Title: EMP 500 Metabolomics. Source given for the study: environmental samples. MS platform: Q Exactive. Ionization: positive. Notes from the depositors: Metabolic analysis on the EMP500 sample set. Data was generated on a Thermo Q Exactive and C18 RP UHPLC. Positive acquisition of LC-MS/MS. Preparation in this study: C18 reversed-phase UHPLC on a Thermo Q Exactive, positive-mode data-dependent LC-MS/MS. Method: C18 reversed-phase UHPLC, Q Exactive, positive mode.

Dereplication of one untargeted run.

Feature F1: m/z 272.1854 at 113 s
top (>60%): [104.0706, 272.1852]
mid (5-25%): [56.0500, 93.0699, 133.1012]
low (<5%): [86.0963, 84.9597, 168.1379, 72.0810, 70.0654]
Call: Ion C14H26NO4+, likely [M+H]+ of C14H25NO4; structure open.

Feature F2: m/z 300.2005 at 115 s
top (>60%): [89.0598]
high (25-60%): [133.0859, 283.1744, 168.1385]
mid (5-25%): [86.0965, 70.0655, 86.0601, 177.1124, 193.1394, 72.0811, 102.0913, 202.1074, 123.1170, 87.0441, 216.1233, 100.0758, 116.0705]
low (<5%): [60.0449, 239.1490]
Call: Ion formula C12H30NO7+; adduct and structure open. Class: Organooxygen compounds.

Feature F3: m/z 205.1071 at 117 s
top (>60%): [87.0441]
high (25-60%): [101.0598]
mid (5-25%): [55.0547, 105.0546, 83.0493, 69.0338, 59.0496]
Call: Ion C9H17O5+, likely [M+H]+ of C9H16O5; structure open.
Possible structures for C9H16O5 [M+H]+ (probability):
0.10 3-(3-hydroxybutanoyloxy)pentanoic acid, CCC(CC(=O)O)OC(=O)CC(C)O
0.90 none of these

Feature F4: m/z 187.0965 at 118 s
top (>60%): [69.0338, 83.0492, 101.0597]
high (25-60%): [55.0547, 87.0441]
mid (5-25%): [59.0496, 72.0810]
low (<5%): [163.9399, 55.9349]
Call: Ion formula C9H15O4+; adduct and structure open.

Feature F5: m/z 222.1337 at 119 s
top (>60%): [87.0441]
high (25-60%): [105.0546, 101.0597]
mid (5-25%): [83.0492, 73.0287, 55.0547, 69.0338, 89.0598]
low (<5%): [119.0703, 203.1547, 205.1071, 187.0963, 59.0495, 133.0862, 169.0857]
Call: Ion C9H20NO5+, likely [M+NH4]+ of C9H16O5; structure open.
Possible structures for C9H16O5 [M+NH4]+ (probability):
0.10 3-(3-hydroxybutanoyloxy)pentanoic acid, CCC(CC(=O)O)OC(=O)CC(C)O
0.04 3-(3-hydroxypentanoyloxy)butanoic acid, CCC(O)CC(=O)OC(C)CC(=O)O
0.86 none of these

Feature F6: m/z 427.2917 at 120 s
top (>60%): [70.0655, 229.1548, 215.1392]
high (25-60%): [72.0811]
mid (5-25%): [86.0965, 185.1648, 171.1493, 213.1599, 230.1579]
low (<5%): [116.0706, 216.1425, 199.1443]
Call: Ion C21H39N4O5+, likely [M+H]+ of C21H38N4O5; structure open.

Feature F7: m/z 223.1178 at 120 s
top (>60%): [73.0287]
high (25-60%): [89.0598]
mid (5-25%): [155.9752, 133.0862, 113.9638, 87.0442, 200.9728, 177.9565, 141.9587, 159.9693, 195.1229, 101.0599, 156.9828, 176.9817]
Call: Ion C9H19O6+, likely [M+H]+ of C9H18O6; structure open. Class: Carboxylic acids and derivatives.
Possible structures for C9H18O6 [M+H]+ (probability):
0.63 2-[2-[2-(2-hydroxyethoxy)ethoxy]ethoxy]ethyl formate, O=COCCOCCOCCOCCO
0.37 none of these

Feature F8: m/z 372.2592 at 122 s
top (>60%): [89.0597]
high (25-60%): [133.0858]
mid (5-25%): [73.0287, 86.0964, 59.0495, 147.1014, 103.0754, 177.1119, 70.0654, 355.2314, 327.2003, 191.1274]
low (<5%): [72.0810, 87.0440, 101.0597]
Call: Ion C16H38NO8+, likely [M+NH4]+ of C16H34O8; structure open. Class: Organooxygen compounds.
Possible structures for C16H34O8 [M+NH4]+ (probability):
0.08 COCCOCCOCCOCCOCCOCCOCCOC
0.06 CC(O)COC(C)COCCOCCOCCOCCOCCO (in silico)
0.04 OCCCOCCOCCOCCOCCOCCOCCCO
0.82 none of these

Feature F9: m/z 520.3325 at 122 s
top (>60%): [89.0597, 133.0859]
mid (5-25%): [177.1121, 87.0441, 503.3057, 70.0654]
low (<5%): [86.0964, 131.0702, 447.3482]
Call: Ion formula C22H50NO12+; adduct and structure open. Class: Organooxygen compounds.

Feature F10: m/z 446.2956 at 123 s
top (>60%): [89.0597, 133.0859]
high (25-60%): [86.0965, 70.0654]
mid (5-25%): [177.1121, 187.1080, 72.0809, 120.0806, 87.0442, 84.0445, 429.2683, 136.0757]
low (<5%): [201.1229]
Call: Ion formula C19H44NO10+; adduct and structure open. Class: Organooxygen compounds.

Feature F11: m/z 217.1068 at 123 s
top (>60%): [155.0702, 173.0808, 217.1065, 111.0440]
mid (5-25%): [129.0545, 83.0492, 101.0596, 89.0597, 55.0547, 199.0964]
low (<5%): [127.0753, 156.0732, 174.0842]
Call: Ion formula C10H17O5+; adduct and structure open.

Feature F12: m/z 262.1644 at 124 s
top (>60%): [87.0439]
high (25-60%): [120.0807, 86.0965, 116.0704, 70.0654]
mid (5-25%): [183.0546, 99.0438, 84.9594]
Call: Ion formula C12H24NO5+; adduct and structure open.

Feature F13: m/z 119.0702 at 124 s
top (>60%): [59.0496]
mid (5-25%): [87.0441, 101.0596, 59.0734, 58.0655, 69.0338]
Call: Ion C5H11O3+, likely [M+H]+ of C5H10O3; structure open.
Possible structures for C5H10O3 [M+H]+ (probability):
0.35 COC(=O)CC(C)O
0.10 3-hydroxypentanoic acid, CCC(O)CC(=O)O
0.05 3-methoxybutanoic acid, COC(C)CC(=O)O
0.50 none of these

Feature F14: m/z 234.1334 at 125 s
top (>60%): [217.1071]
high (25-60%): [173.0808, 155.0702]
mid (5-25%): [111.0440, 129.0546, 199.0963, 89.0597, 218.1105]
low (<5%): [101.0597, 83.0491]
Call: Ion formula C10H20NO5+; adduct and structure open.

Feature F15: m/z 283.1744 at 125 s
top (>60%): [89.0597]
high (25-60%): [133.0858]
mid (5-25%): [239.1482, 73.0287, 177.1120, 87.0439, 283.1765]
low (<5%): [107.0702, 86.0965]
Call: [M+H]+, C12H26O7, OCCOCCOCCOCCOCCOCCO, Hexaethylene glycol [level 2]. Compound class: Organooxygen compounds.

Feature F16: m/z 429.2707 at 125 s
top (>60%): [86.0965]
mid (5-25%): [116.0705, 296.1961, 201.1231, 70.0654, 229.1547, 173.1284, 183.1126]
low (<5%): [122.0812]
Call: Ion C20H37N4O6+, likely [M+H]+ of C20H36N4O6; structure open. Class: Polypeptides.

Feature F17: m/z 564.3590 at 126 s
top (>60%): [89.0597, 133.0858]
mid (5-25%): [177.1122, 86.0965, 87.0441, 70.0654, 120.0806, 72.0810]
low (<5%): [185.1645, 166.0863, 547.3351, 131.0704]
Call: Ion formula C24H54NO13+; adduct and structure open. Class: Organooxygen compounds.

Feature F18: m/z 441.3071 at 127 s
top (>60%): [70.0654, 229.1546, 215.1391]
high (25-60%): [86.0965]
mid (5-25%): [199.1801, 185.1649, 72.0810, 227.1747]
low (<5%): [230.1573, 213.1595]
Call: Ion C22H41N4O5+, likely [M+H]+ of C22H40N4O5; structure open. Class: Polypeptides.
Possible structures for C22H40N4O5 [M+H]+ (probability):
0.04 CCC(C)C(NC(=O)C(N)CC(C)C)C(=O)N1CCCC1C(=O)NC(C(=O)O)C(C)C (in silico)
0.03 CC(C)CC(N)C(=O)NC(CC(C)C)C(=O)N1CCCC1C(=O)NC(C(=O)O)C(C)C (in silico)
0.03 CCC(C)C(N)C(=O)NC(C(=O)N1CCCC1C(=O)NC(C(=O)O)C(C)C)C(C)CC (in silico)
0.90 none of these
